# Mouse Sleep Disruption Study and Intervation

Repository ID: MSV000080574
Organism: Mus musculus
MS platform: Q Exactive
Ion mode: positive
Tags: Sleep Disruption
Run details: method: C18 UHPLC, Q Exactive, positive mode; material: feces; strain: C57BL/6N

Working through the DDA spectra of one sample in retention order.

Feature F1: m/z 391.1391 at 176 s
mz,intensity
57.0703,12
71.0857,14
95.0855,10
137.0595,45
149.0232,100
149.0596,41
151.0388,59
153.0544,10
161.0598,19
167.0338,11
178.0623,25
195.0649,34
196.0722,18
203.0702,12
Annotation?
C20H23O8+; most likely C20H22O8 as [M+H]+. No structure assigned.
Fragment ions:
  57.0703 C4H9+
  71.0857 C5H11+
  95.0855 C7H11+
  137.0595 C8H9O2+
  149.0232 C8H5O3+
  149.0596 C9H9O2+
  151.0388 C8H7O3+
  153.0544 C8H9O3+
  161.0598 C10H9O2+
  167.0338 C8H7O4+
  178.0623 C10H10O3+•
  195.0649 C10H11O4+
  196.0722 C10H12O4+•
  203.0702 C12H11O3+

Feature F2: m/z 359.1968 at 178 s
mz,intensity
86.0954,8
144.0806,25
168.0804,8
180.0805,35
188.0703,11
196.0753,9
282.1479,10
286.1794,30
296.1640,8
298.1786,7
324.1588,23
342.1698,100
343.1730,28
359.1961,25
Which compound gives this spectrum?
C20H27N2O4+; most likely C20H26N2O4 as [M+H]+. No structure assigned.
Fragment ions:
  86.0954 C5H12N+
  144.0806 C10H10N+
  168.0804 C12H10N+
  180.0805 C13H10N+
  188.0703 C11H10NO2+
  196.0753 C13H10NO+
  282.1479 C18H20NO2+ (C2H7NO2 lost)
  286.1794 C18H24NO2+ (C2H3NO2 lost)
  296.1640 C19H22NO2+ (CH5NO2 lost)
  298.1786 C19H24NO2+ (CH3NO2 lost)
  324.1588 C20H22NO3+ (H2O + NH3 lost)
  342.1698 C20H24NO4+ (NH3 lost)
  359.1961 C20H27N2O4+ precursor
Candidates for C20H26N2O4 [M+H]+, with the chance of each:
  0.17 O=C(O)CCCCCCCC1NC(C(=O)O)Cc2c1[nH]c1ccccc21 (in silico)
  0.83 not listed

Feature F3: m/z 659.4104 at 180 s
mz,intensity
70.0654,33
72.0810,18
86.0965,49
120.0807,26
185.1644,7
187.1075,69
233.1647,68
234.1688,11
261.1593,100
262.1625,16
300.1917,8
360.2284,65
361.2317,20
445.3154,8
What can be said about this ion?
C34H55N6O7+; most likely C34H54N6O7 as [M+H]+. No structure assigned.
Fragment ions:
  70.0654 C4H8N+
  72.0810 C4H10N+
  86.0965 C5H12N+
  120.0807 C8H10N+
  185.1644 C10H21N2O+
  187.1075 C8H15N2O3+
  233.1647 C14H21N2O+
  261.1593 C15H21N2O2+
  300.1917 C14H26N3O4+
  360.2284 C20H30N3O3+

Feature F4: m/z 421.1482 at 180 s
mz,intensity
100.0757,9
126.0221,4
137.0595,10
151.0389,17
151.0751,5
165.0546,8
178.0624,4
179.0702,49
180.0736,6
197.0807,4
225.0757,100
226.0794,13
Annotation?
Composition C21H25O9+; not identified further.
Fragment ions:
  137.0595 C8H9O2+
  151.0389 C8H7O3+
  151.0751 C9H11O2+
  165.0546 C9H9O3+
  179.0702 C10H11O3+
  197.0807 C10H13O4+
  225.0757 C11H13O5+

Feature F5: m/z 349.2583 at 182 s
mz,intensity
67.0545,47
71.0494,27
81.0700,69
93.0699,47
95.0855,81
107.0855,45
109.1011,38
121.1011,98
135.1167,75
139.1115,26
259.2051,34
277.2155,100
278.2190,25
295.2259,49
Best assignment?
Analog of FA 18:1;O2; mass difference +34.0055, +H2O2. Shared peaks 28, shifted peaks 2. Likely C18H36O6, observed as [M+H]+. Treat the relationship as a lead only.
Fragment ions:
  67.0545 C5H7+
  71.0494 C4H7O+
  81.0700 C6H9+
  93.0699 C7H9+
  95.0855 C7H11+
  107.0855 C8H11+
  109.1011 C8H13+
  135.1167 C10H15+
  139.1115 C9H15O+
  295.2259 C18H31O3+ (3 H2O lost)

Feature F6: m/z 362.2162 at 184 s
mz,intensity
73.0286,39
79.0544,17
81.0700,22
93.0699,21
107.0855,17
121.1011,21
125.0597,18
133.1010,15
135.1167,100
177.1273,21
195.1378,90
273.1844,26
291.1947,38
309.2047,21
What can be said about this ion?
C17H32NO7+; most likely C17H28O7 as [M+NH4]+. No structure assigned.
Fragment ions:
  73.0286 C3H5O2+
  79.0544 C6H7+
  81.0700 C6H9+
  93.0699 C7H9+
  107.0855 C8H11+
  125.0597 C7H9O2+
  133.1010 C10H13+
  135.1167 C10H15+
  177.1273 C12H17O+
  195.1378 C12H19O2+
Candidates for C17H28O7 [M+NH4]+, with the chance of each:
  0.12 CCC=CCC1C(CC(=O)O)CCC1OC1OCC(O)C(O)C1O (in silico)
  0.88 not listed

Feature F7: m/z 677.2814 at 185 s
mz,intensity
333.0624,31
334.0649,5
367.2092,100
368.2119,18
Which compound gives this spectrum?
Unknown.

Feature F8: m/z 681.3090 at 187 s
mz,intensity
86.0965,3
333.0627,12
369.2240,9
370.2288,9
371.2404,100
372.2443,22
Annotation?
Unknown.

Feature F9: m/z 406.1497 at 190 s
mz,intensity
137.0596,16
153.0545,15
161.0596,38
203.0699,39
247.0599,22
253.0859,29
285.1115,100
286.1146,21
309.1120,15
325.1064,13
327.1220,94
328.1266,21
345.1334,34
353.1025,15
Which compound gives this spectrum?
C20H24NO8+; most likely C20H20O8 as [M+NH4]+. No structure assigned.
Fragment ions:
  137.0596 C8H9O2+
  153.0545 C8H9O3+
  161.0596 C10H9O2+
  203.0699 C12H11O3+
  247.0599 C13H11O5+
  253.0859 C16H13O3+
  285.1115 C17H17O4+
  309.1120 C19H17O4+ (CH7NO4 lost)
  325.1064 C19H17O5+ (CH7NO3 lost)
  327.1220 C19H19O5+ (CH5NO3 lost)
  345.1334 C19H21O6+ (CH3NO2 lost)
  353.1025 C20H17O6+ (2 H2O + NH3 lost)
Candidates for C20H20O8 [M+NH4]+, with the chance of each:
  0.12 COc1cc(C2Oc3c(OC)cc(CCC(=O)O)cc3C2C(=O)O)ccc1O (in silico)
  0.04 COc1cc(C2OC(O)C3C(c4ccc(O)c(OC)c4)OC(=O)C23)ccc1O
  0.04 COc1cc(C2c3cc(O)c(OC)cc3C(CC(=O)O)C2C(=O)O)ccc1O
  0.80 not listed

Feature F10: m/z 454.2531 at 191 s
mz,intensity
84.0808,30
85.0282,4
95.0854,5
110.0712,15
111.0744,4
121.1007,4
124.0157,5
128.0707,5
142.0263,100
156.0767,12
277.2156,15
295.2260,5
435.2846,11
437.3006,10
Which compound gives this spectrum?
Unassigned.

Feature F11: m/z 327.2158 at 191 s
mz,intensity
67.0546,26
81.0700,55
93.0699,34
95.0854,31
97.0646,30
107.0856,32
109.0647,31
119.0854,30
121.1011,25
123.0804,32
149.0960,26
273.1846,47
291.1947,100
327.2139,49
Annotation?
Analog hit: FA 18:2;O3 | [M+H-H2O]+ | delta +15.9949 | +O. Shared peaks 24, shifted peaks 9. Ion formula C18H31O5+. Likely change: an extra oxygen (hydroxylated or oxidized form). The link is tentative.
Fragment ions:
  67.0546 C5H7+
  81.0700 C6H9+
  93.0699 C7H9+
  95.0854 C7H11+
  97.0646 C6H9O+
  107.0856 C8H11+
  109.0647 C7H9O+
  119.0854 C9H11+
  123.0804 C8H11O+
  149.0960 C10H13O+
  273.1846 C18H25O2+ (3 H2O lost)
  291.1947 C18H27O3+ (2 H2O lost)
  327.2139 C18H31O5+ precursor

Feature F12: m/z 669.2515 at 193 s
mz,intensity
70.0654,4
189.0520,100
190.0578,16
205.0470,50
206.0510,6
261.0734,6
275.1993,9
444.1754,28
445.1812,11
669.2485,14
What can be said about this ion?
Unassigned.

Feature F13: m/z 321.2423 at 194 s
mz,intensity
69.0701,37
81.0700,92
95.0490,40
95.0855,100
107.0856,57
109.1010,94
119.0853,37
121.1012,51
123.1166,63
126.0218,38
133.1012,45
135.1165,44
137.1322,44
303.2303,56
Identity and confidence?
Composition C20H33O3+; not identified further.
Fragment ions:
  69.0701 C5H9+
  81.0700 C6H9+
  95.0490 C6H7O+
  95.0855 C7H11+
  107.0856 C8H11+
  109.1010 C8H13+
  119.0853 C9H11+
  123.1166 C9H15+
  133.1012 C10H13+
  135.1165 C10H15+
  137.1322 C10H17+
  303.2303 C20H31O2+ (H2O lost)

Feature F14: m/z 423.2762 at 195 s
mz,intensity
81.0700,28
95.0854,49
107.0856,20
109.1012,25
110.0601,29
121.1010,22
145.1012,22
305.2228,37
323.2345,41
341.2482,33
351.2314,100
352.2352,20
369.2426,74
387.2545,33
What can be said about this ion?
C24H39O6+; most likely C24H38O6 as [M+H]+. No structure assigned. Likely class: Steroids and steroid derivatives.
Fragment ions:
  81.0700 C6H9+
  95.0854 C7H11+
  107.0856 C8H11+
  109.1012 C8H13+
  145.1012 C11H13+
  341.2482 C23H33O2+ (CH6O4 lost)
  351.2314 C24H31O2+ (H8O4 lost)
  369.2426 C24H33O3+ (3 H2O lost)
  387.2545 C24H35O4+ (2 H2O lost)

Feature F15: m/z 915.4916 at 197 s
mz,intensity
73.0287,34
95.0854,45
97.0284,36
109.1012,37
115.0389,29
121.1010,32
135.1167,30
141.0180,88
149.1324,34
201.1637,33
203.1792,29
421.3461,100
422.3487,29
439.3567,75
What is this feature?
Composition C46H75O18+; not identified further.
Fragment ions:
  73.0287 C3H5O2+
  95.0854 C7H11+
  97.0284 C5H5O2+
  109.1012 C8H13+
  115.0389 C5H7O3+
  135.1167 C10H15+
  141.0180 C6H5O4+
  149.1324 C11H17+
  201.1637 C15H21+
  203.1792 C15H23+
  421.3461 C30H45O+
  439.3567 C30H47O2+

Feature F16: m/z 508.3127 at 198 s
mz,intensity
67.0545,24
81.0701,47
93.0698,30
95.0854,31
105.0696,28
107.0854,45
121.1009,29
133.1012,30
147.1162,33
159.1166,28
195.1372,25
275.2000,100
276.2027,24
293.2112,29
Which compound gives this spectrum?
C24H46NO10+; most likely C24H42O10 as [M+NH4]+. No structure assigned.
Fragment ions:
  67.0545 C5H7+
  81.0701 C6H9+
  93.0698 C7H9+
  95.0854 C7H11+
  105.0696 C8H9+
  107.0854 C8H11+
  133.1012 C10H13+
  147.1162 C11H15+
  159.1166 C12H15+
  195.1372 C12H19O2+
  275.2000 C18H27O2+

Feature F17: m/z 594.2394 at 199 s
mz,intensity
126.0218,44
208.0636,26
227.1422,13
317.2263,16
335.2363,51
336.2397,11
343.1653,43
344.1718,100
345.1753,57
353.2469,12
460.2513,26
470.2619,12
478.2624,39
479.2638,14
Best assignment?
Composition C26H44NO10S2+; not identified further.
Fragment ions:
  126.0218 C2H8NO3S+
  208.0636 C7H14NO4S+
  227.1422 C16H19O+
  317.2263 C24H29+
  335.2363 C24H31O+
  345.1753 C13H29O10+
  353.2469 C24H33O2+
  460.2513 C22H38NO9+
Candidates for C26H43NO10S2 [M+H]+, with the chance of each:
  0.30 CC(CCC(=O)NCCS(=O)(=O)O)C1CCC2C3C(O)C=C4CC(OS(=O)(=O)O)CCC4(C)C3CC(O)C12C
  0.70 not listed

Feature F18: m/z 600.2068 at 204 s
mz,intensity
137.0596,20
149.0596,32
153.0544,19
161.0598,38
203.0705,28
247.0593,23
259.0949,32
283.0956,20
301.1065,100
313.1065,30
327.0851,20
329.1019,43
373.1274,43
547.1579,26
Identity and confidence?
C30H34NO12+; most likely C30H30O12 as [M+NH4]+. No structure assigned.
Fragment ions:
  137.0596 C8H9O2+
  149.0596 C9H9O2+
  153.0544 C8H9O3+
  161.0598 C10H9O2+
  203.0705 C12H11O3+
  247.0593 C13H11O5+
  259.0949 C15H15O4+
  283.0956 C17H15O4+
  301.1065 C17H17O5+
  313.1065 C18H17O5+
  327.0851 C18H15O6+
  329.1019 C18H17O6+
  373.1274 C20H21O7+
  547.1579 C30H27O10+ (2 H2O + NH3 lost)

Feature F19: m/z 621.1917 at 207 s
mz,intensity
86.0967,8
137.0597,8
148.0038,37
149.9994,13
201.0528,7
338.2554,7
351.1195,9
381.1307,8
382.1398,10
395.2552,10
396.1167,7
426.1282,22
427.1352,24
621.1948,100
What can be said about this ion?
No confident match or formula.

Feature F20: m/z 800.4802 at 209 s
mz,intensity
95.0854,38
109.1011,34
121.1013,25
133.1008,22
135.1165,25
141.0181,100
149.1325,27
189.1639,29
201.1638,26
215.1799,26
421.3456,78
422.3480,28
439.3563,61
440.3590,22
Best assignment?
Composition C41H70NO14+; not identified further.
Fragment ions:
  95.0854 C7H11+
  109.1011 C8H13+
  133.1008 C10H13+
  135.1165 C10H15+
  141.0181 C6H5O4+
  149.1325 C11H17+
  189.1639 C14H21+
  201.1638 C15H21+
  215.1799 C16H23+
  421.3456 C30H45O+
  439.3563 C30H47O2+

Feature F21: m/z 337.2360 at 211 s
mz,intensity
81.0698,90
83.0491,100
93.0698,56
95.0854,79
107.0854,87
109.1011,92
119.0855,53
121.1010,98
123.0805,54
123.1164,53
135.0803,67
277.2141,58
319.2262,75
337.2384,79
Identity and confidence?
Composition C20H33O4+; not identified further.
Fragment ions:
  81.0698 C6H9+
  83.0491 C5H7O+
  93.0698 C7H9+
  95.0854 C7H11+
  107.0854 C8H11+
  109.1011 C8H13+
  119.0855 C9H11+
  123.0805 C8H11O+
  123.1164 C9H15+
  135.0803 C9H11O+
  319.2262 C20H31O3+ (H2O lost)
  337.2384 C20H33O4+ precursor

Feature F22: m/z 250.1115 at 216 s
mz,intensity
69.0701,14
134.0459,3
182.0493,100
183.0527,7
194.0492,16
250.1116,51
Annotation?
Composition C11H16N5S+; not identified further.
Fragment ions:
  69.0701 C5H9+
  182.0493 C6H8N5S+ (C5H8 lost)
  194.0492 C7H8N5S+ (C4H8 lost)
  250.1116 C11H16N5S+ precursor

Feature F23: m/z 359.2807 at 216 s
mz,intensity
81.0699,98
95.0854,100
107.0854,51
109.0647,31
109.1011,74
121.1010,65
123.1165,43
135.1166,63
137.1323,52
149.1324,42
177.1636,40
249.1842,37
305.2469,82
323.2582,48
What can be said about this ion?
C20H39O5+; most likely C20H38O5 as [M+H]+. No structure assigned.
Fragment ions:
  81.0699 C6H9+
  95.0854 C7H11+
  107.0854 C8H11+
  109.0647 C7H9O+
  109.1011 C8H13+
  123.1165 C9H15+
  135.1166 C10H15+
  137.1323 C10H17+
  149.1324 C11H17+
  177.1636 C13H21+
  305.2469 C20H33O2+ (3 H2O lost)
  323.2582 C20H35O3+ (2 H2O lost)

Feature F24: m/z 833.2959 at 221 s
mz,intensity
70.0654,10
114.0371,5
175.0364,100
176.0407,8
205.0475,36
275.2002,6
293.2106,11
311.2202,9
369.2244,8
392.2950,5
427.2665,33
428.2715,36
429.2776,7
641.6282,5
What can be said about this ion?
Unknown.

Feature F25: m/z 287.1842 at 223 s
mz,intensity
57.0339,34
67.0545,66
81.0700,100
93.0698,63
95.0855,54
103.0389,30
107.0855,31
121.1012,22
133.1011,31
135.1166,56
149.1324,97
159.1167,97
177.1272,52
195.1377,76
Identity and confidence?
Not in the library, but it fragments like Dodecanedioic acid (O=C(O)CCCCCCCCCCC(=O)O) offset by +56.0262 = +C3H4O. (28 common, 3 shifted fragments) Likely C15H26O5, observed as [M+H]+. Treat the relationship as a lead only.
Fragment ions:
  57.0339 C3H5O+
  67.0545 C5H7+
  81.0700 C6H9+
  93.0698 C7H9+
  95.0855 C7H11+
  107.0855 C8H11+
  133.1011 C10H13+
  135.1166 C10H15+
  149.1324 C11H17+
  159.1167 C12H15+
  177.1272 C12H17O+
  195.1377 C12H19O2+ (C3H8O3 lost)

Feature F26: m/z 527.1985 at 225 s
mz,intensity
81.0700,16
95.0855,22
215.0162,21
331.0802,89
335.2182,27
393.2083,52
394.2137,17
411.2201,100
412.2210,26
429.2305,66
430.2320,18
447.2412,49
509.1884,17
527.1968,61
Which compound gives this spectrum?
Level 4: C24H28FN8O3S+.
Fragment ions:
  81.0700 C6H9+
  95.0855 C7H11+
  447.2412 C24H28FN8+ (SO3 lost)
  509.1884 C24H26FN8O2S+ (H2O lost)
  527.1968 C24H28FN8O3S+ precursor

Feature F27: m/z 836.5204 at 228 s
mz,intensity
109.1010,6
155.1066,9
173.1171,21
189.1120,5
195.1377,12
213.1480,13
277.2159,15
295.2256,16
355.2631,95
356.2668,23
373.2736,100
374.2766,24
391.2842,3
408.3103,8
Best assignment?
No confident match or formula.

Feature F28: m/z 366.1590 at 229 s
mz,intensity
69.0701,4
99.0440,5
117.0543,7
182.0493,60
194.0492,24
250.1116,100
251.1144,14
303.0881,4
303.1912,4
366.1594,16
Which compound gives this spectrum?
C16H24N5O3S+; most likely C16H23N5O3S as [M+H]+. No structure assigned. Likely class: Purine nucleosides.
Fragment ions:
  99.0440 C5H7O2+
  117.0543 C5H9O3+
  182.0493 C6H8N5S+
  194.0492 C7H8N5S+
  250.1116 C11H16N5S+
  366.1594 C16H24N5O3S+ precursor
Candidates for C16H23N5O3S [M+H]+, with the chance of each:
  0.19 CSc1nc(NCC=C(C)C)c2ncn(C3CC(O)C(CO)O3)c2n1 (in silico)
  0.81 not listed

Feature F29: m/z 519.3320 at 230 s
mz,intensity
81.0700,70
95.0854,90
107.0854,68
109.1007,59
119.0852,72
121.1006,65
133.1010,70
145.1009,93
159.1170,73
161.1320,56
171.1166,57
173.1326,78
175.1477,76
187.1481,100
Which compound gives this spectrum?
Tentative composition C30H47O7+.
Fragment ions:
  81.0700 C6H9+
  95.0854 C7H11+
  107.0854 C8H11+
  109.1007 C8H13+
  119.0852 C9H11+
  133.1010 C10H13+
  145.1009 C11H13+
  159.1170 C12H15+
  161.1320 C12H17+
  171.1166 C13H15+
  173.1326 C13H17+
  175.1477 C13H19+
  187.1481 C14H19+

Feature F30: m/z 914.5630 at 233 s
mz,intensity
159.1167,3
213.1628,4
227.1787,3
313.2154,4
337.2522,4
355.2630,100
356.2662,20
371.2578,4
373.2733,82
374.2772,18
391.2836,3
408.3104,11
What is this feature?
Unknown.
